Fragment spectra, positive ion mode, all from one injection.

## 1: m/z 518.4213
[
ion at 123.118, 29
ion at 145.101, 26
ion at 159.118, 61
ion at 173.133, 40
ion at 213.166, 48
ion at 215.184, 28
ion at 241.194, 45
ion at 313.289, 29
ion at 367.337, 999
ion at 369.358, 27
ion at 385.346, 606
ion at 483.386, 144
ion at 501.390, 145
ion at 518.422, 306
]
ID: Fragment formulas: 483.386 C32H51O3+, 385.346 C27H45O+, 367.337 C27H43+, 241.194 C18H25+, 173.133 C13H17+, 159.118 C12H15+. Ion C32H56NO4+, likely [M+NH4]+ of C32H52O4; structure open. Likely class: Steroids and steroid derivatives. Elutes at 318 s.

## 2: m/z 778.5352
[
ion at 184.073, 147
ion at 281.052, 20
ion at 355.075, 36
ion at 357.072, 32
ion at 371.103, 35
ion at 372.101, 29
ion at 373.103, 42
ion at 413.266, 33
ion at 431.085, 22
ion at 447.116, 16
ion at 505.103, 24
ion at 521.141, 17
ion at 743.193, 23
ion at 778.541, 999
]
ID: Fragment formulas: 371.103 C20H20O5P+, 184.073 C5H15NO4P+. Lipid: PC 36:6 (C44H76NO8P, [M+H]+). Elutes at 329 s.

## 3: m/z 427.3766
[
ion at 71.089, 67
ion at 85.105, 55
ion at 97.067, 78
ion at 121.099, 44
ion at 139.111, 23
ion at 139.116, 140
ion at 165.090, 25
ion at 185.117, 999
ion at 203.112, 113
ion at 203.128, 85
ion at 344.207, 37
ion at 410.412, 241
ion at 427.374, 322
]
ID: Ion C26H51O4+, likely [M+H]+ of C26H50O4; structure open. Likely class: Fatty Acyls. Elutes at 336 s.
Ranked candidates for C26H50O4 [M+H]+: Dioctyl sebacate, CCCCCCCCOC(=O)CCCCCCCCC(=O)OCCCCCCCC (0.30); bis(6-methylheptyl) decanedioate, CC(C)CCCCCOC(=O)CCCCCCCCC(=O)OCCCCCC(C)C (0.08); bis (2ethylhexyl) sebacate, CCCCC(CC)COC(=O)CCCCCCCCC(=O)OCC(CC)CCCC (0.07); other (0.55)

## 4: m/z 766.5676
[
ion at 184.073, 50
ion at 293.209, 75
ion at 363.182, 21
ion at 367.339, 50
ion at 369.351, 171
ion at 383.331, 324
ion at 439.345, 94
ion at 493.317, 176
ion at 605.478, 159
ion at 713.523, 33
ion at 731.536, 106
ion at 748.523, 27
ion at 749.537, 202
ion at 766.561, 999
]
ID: Unassigned. Elutes at 342 s.

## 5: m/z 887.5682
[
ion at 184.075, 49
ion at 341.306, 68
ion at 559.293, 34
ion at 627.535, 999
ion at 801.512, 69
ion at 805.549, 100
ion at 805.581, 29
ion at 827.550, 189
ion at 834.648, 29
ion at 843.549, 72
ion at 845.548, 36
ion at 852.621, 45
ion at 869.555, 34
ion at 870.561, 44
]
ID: Ion C47H84O13P+, likely [M+H]+ of C47H83O13P; structure open. Likely class: Glycerophospholipids. Elutes at 358 s.

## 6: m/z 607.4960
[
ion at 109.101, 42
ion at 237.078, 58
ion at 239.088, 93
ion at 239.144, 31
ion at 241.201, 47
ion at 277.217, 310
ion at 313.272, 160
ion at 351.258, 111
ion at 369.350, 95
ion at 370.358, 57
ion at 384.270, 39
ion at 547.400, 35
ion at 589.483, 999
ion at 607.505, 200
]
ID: Fragments: 589.483 C37H65O5+, 369.350 C27H45+, 277.217 C18H29O2+. Ion C37H67O6+, likely [M+H]+ of C37H66O6; structure open. Likely class: Glycerolipids. Elutes at 364 s.

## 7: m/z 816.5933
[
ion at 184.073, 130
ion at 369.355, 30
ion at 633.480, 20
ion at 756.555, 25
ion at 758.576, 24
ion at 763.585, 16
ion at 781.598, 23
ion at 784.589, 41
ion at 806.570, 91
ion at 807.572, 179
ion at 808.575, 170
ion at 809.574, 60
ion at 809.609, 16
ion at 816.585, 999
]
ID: ether phosphatidylcholine; PC O-40:8; C48H82NO7P; [M+H]+. Elutes at 367 s.

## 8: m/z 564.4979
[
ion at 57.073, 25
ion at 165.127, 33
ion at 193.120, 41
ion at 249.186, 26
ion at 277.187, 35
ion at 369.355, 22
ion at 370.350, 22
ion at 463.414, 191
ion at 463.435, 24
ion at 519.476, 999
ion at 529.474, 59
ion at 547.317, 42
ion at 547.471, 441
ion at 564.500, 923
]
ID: Best ion formula, uncertain: C35H66NO4+. Elutes at 371 s.

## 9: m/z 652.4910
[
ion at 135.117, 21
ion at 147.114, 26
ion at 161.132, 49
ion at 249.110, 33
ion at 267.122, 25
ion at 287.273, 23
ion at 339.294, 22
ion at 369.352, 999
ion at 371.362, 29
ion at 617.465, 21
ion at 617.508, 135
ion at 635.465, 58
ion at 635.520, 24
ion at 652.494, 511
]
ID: Ion C41H66NO5+, likely [M+NH4]+ of C41H62O5; structure open. Likely class: Steroids and steroid derivatives. Elutes at 387 s.

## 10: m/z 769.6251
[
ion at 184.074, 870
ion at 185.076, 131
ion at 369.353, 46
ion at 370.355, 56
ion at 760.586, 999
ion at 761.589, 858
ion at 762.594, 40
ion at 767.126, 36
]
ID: Fragments: 369.353 C27H45+, 184.074 C5H15NO4P+. The ion is best explained as C44H86N2O6P+. Elutes at 401 s.

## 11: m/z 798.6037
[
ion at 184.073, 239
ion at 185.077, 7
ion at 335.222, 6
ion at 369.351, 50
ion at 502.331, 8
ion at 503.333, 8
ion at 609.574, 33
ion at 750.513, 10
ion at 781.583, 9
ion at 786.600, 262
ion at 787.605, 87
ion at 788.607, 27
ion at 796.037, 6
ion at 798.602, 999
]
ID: Ion formula C45H85NO8P+; adduct and structure open. Likely class: Glycerophospholipids. Elutes at 413 s.

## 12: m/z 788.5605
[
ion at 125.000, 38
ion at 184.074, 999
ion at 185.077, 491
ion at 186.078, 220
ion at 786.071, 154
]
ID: Level 3: PC O-38:8 | C46H78NO7P | [M+H]+. Elutes at 418 s.

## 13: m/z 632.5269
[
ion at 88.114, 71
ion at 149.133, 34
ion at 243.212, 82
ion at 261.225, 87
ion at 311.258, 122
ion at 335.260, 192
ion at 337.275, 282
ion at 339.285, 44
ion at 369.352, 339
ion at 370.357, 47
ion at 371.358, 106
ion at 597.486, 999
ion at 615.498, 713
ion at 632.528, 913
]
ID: Peaks explained: 615.498 C39H67O5+, 597.486 C39H65O4+, 369.352 C27H45+. [M+NH4]+ of DG 36:5, C39H66O5 (rule-based lipid annotation). Only the total of carbons and double bonds is known. Elutes at 425 s.

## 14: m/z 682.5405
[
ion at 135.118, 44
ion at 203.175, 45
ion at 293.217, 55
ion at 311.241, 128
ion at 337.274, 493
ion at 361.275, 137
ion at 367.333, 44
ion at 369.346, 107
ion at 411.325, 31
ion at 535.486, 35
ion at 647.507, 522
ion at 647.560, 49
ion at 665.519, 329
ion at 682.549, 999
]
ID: Fragments: 647.507 C43H67O4+, 337.274 C21H37O3+. Level 3: DG 40:8 | C43H68O5 | [M+NH4]+. Elutes at 436 s.

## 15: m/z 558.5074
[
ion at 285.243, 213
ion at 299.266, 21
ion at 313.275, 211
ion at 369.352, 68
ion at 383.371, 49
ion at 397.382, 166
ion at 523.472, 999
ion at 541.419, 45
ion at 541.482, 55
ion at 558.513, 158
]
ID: Level 3: DG 14:0_16:0 | C33H64O5 | [M+NH4]+. Elutes at 445 s.

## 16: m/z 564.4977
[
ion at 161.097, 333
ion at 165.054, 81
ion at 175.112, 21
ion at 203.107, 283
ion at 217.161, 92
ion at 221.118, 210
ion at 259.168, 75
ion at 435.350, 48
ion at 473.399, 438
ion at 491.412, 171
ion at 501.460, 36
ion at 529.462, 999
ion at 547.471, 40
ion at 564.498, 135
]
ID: Ion C35H66NO4+, likely [M+NH4]+ of C35H62O4; structure open. Likely class: Fatty Acyls. Elutes at 445 s.
Ranked candidates for C35H62O4 [M+NH4]+: CCCCCCCCCCCCCCCCCCOC(=O)CC(O)c1cc(C(C)(C)C)c(O)c(C(C)(C)C)c1 (0.32); CCCCCCCCCCCCCCCCCCOC(=O)C(CO)c1cc(C(C)(C)C)c(O)c(C(C)(C)C)c1 (0.04); CCCCCCCCCCCCCCCCCCOC(=O)C(O)Cc1cc(C(C)(C)C)c(O)c(C(C)(C)C)c1 (0.04); CCCCCCCCCCCCCCCCCCOC(=O)CCc1cc(C(C)(C)C)c(OO)c(C(C)(C)C)c1 (0.04); other (0.56)

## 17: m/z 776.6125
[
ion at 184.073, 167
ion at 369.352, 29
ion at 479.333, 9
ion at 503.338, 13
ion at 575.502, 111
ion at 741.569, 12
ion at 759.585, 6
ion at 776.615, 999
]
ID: phosphatidylcholine; PC 35:0; C43H86NO8P; [M+H]+. Elutes at 447 s.

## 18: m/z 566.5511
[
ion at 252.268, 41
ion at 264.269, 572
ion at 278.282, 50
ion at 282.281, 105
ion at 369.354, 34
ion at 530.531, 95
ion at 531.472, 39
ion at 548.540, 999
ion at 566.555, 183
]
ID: Peaks explained: 548.540 C36H70NO2+, 264.269 C18H34N+. [M+H]+ of Cer 18:1;O2/18:0, C36H71NO3 (rule-based lipid annotation). Elutes at 448 s.

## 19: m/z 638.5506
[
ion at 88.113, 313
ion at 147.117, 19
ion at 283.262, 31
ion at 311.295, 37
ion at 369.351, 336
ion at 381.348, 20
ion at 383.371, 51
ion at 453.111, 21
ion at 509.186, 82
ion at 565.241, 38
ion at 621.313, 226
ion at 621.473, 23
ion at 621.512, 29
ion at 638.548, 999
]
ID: Assigned ions: 369.351 C27H45+, 311.295 C20H39O2+. Ion formula C42H72NO3+; adduct and structure open. Likely class: Steroids and steroid derivatives. Elutes at 453 s.

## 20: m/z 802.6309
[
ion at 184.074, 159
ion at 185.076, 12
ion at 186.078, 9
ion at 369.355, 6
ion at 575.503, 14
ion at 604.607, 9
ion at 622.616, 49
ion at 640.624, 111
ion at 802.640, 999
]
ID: PC 37:1, C45H88NO8P, [M+H]+; phosphatidylcholine by its class-specific fragments. Elutes at 460 s.

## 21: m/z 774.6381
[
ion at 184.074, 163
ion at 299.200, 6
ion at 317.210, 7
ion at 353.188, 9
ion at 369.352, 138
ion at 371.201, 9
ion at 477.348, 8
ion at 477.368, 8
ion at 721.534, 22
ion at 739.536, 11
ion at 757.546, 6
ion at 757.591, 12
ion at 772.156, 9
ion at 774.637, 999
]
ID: Lipid: PC O-36:1 (C44H88NO7P, [M+H]+). Elutes at 464 s.

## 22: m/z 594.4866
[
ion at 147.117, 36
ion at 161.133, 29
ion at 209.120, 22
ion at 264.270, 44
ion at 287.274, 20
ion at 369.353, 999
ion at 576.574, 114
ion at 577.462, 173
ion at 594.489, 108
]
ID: Fragments: 577.462 C39H61O3+, 369.353 C27H45+, 264.270 C18H34N+. Ion C39H64NO3+, likely [M+NH4]+ of C39H60O3; structure open. Likely class: Steroids and steroid derivatives. Elutes at 483 s.
Ranked candidates for C39H60O3 [M+NH4]+: CC(C)CCCC(C)C1CCC2C3CC=C4CC(OC(=O)CCCCCOc5ccccc5)CCC4(C)C3CCC12C (0.21); CCCCCOc1ccc(C(=O)OC2CCC3(C)C(=CCC4C3CCC3(C)C(C(C)CCCC(C)C)CCC43)C2)cc1 (0.19); CCCCCCCCC1CCC2C3CC=C4CC(OC(=O)Oc5ccc(CCCCC)cc5)CCC4(C)C3CCC12C (0.14); other (0.46)

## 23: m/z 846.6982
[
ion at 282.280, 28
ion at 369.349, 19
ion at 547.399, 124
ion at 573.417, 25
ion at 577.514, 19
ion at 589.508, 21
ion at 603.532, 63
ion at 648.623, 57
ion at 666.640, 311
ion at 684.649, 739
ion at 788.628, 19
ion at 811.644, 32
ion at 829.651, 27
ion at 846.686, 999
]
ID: Ion C48H96NO10+, likely [M+H]+ of C48H95NO10; structure open. Likely class: Sphingolipids. Elutes at 484 s.

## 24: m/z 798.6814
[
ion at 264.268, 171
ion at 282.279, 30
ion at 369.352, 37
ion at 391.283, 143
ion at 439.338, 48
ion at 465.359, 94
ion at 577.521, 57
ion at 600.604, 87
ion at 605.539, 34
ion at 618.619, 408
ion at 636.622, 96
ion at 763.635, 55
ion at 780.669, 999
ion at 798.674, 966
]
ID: Best formula C47H91NO8 as [M+H]+; not identified further. Elutes at 493 s.

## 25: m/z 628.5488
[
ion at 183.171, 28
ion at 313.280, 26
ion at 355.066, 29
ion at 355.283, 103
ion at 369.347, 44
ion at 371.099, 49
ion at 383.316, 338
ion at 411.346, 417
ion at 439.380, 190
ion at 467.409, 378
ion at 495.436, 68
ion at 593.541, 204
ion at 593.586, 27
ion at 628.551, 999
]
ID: Fragment formulas: 467.409 C29H55O4+, 439.380 C27H51O4+, 411.346 C25H47O4+, 383.316 C23H43O4+. Ion formula C37H74NO6+; adduct and structure open. Likely class: Glycerolipids. Elutes at 499 s.

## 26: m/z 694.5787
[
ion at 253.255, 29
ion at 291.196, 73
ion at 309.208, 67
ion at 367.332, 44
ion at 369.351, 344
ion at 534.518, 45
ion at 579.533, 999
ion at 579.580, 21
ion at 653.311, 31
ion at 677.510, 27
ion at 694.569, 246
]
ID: Ion C45H76NO4+, likely [M+NH4]+ of C45H72O4; structure open. Likely class: Steroids and steroid derivatives. Elutes at 510 s.

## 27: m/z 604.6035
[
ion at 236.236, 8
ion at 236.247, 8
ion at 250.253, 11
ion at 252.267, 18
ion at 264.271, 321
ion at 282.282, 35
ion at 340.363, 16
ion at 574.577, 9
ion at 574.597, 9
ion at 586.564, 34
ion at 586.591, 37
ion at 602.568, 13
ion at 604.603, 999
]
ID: Ion formula C40H78NO2+; adduct and structure open. Likely class: Sphingolipids. Elutes at 513 s.

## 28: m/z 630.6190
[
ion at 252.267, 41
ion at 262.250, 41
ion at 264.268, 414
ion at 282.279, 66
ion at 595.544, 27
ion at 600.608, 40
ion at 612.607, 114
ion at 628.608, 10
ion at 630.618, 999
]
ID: Fragment formulas: 612.607 C42H78NO+, 600.608 C41H78NO+, 282.279 C18H36NO+, 264.268 C18H34N+. Ion formula C42H80NO2+; adduct and structure open. Likely class: Sphingolipids. Elutes at 513 s.

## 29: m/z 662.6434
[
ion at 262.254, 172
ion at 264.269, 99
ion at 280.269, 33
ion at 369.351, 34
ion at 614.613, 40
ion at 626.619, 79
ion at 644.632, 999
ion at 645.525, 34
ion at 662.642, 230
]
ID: Ion C43H84NO3+, likely [M+H]+ of C43H83NO3; structure open. Elutes at 525 s.

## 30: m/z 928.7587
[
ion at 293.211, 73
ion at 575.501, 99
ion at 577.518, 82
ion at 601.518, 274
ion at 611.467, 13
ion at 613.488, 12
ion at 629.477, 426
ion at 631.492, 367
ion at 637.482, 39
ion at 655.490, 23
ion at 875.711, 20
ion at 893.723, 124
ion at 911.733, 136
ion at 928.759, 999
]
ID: Ion formula C55H103NNaO8+; adduct and structure open. This ion alone may not settle the call. Elutes at 529 s.

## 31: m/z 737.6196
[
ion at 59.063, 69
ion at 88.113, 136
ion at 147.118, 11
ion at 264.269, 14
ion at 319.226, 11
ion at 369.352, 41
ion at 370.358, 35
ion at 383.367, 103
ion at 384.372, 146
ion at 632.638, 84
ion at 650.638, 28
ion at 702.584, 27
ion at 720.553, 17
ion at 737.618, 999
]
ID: Ion formula C47H81N2O4+; adduct and structure open. This ion alone may not settle the call. Elutes at 533 s.

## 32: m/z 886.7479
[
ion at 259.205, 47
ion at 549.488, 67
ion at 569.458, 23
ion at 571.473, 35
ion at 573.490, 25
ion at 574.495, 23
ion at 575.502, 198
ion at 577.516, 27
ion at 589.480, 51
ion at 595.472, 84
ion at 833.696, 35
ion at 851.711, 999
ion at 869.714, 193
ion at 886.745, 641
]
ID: Best ion formula, uncertain: C55H100NO7+. Elutes at 539 s.

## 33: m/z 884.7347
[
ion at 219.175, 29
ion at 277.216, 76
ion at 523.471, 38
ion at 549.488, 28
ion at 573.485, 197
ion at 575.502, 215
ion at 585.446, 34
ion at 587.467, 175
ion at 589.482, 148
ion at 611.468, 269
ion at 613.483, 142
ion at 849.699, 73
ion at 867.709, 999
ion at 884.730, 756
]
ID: Ion C55H98NO7+, likely [M+NH4]+ of C55H94O7; structure open. Likely class: Glycerolipids. Elutes at 542 s.

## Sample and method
Run type: pooled QC
Method: reversed phase LC-QTOF
Title: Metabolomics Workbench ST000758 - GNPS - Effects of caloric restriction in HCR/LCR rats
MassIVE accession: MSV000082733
